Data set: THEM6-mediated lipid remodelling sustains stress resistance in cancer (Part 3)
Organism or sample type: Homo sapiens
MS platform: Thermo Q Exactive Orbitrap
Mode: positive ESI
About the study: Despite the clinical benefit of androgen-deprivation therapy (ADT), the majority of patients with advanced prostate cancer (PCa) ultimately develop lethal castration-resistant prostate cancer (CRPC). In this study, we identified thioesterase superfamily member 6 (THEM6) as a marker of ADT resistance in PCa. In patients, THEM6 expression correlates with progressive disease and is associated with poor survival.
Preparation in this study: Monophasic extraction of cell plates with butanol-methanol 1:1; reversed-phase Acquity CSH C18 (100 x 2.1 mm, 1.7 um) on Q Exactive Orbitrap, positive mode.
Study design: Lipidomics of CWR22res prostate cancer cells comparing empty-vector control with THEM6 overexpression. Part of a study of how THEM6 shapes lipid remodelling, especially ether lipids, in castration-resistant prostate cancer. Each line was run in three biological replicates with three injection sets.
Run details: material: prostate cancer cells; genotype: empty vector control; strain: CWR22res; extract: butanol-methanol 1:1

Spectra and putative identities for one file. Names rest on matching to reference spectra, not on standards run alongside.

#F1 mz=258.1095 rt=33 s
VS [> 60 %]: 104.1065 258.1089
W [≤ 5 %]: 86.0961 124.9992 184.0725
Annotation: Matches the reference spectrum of Glycero-3-phosphocholine. Formula C8H20NO6P, ion [M+H]+, structure C(C[N+](C)(C)C)OP(=O)([O-])OCC(O)CO.
Annotated peaks: m/z 86.0961 C5H12N+; m/z 104.1065 C5H14NO+ choline; m/z 124.9992 C2H6O4P+; m/z 184.0725 C5H15NO4P+ phosphocholine head group; m/z 258.1089 precursor

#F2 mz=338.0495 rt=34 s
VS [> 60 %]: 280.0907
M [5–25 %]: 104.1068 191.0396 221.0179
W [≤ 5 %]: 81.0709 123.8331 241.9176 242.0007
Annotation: Unknown.

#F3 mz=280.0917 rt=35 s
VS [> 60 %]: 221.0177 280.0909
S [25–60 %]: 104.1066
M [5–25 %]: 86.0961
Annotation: Glycero-3-phosphocholine, C[N+](C)(C)CCOP(=O)([O-])OCC(O)CO; C8H20NO6P, [M+Na]+. No standard was run.
Candidates for C8H20NO6P [M+Na]+, with the chance of each: Glycero-3-phosphocholine, C[N+](C)(C)CCOP(=O)([O-])OCC(O)CO 98%; not listed 2%
Annotated peaks: m/z 86.0961 C5H12N+; m/z 104.1066 C5H14NO+ choline; m/z 221.0177 C5H11NaO6P+ (piece *CCOP(=O)([O-])OCC(O)CO); m/z 280.0909 precursor

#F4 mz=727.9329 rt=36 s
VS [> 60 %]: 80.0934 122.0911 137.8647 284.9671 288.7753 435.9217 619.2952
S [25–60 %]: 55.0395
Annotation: Not annotated.

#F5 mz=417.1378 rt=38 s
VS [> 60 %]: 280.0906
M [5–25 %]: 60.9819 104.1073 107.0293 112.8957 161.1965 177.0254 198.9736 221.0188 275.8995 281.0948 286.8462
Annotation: No annotation.
